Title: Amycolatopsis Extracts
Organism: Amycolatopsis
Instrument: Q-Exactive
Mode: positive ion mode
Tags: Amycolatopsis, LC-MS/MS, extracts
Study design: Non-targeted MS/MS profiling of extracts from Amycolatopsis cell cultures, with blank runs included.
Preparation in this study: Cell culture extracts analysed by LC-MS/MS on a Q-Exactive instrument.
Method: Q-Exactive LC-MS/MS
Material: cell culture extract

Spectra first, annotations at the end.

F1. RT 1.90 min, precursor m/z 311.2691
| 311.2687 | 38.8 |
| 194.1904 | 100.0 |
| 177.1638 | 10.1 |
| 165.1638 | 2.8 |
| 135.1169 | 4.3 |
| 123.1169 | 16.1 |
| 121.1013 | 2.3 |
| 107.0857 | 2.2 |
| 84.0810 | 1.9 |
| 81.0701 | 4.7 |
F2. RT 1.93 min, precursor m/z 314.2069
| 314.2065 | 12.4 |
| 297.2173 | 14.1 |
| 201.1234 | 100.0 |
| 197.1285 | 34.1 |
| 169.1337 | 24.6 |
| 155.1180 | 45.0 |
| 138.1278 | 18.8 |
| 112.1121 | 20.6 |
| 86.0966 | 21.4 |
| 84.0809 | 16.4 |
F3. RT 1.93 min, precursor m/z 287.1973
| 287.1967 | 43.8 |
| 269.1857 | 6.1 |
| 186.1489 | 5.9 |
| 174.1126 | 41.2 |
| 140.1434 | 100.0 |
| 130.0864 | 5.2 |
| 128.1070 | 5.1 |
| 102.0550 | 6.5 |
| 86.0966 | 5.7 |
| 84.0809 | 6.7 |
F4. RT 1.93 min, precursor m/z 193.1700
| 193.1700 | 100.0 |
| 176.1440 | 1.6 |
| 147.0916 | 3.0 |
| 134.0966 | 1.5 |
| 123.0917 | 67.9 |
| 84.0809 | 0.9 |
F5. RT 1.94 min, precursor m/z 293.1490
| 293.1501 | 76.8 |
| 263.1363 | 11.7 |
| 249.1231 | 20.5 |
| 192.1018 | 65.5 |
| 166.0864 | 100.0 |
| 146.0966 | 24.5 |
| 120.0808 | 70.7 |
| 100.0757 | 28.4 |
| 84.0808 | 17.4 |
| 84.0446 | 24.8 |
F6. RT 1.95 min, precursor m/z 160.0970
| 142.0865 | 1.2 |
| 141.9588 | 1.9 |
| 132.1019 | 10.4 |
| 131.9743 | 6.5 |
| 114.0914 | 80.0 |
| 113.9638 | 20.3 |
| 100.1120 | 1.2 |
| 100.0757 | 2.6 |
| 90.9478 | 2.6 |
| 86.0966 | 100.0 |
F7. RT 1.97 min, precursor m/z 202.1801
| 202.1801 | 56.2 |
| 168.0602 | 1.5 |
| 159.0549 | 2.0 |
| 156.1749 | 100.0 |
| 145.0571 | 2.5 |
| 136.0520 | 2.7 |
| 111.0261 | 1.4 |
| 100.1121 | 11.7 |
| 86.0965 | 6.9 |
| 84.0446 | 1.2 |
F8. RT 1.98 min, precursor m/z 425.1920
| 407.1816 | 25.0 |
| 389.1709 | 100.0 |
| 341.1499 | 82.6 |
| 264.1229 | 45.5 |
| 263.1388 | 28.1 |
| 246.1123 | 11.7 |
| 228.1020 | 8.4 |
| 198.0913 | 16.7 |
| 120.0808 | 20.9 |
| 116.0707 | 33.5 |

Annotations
F1 (311.2691): The ion is C18H35N2O2+.
F2 (314.2069): The ion is C15H28N3O4+. Class: Carboxylic acids and derivatives.
F3 (287.1973): C14H27N2O4+; most likely C14H26N2O4 as [M+H]+. No structure assigned. Class: Carboxylic acids and derivatives.
F4 (193.1700): C12H21N2+; most likely C12H20N2 as [M+H]+. No structure assigned.
Chance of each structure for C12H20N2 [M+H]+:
Amiflamine, Cc1cc(N(C)C)ccc1CC(C)N, p=0.13
not listed, p=0.87
F5 (293.1490): C15H21N2O4+; most likely C15H20N2O4 as [M+H]+. No structure assigned. Class: Carboxylic acids and derivatives.
F6 (160.0970): The ion is C7H14NO3+. Class: Carboxylic acids and derivatives.
F7 (202.1801): C11H24NO2+; most likely C11H23NO2 as [M+H]+. No structure assigned. Class: Carboxylic acids and derivatives.
F8 (425.1920): C20H29N2O8+; most likely C20H28N2O8 as [M+H]+. No structure assigned. Class: Carboxylic acids and derivatives.
Chance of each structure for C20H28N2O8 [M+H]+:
O=C(CNC(Cc1ccccc1)C(=O)N1CCCC1C(=O)O)C(O)C(O)C(O)CO (in silico), p=0.13
O=C(O)C1CCCN1C(=O)C(Cc1ccccc1)NCC1(O)OC(CO)C(O)C1O (in silico), p=0.04
not listed, p=0.83
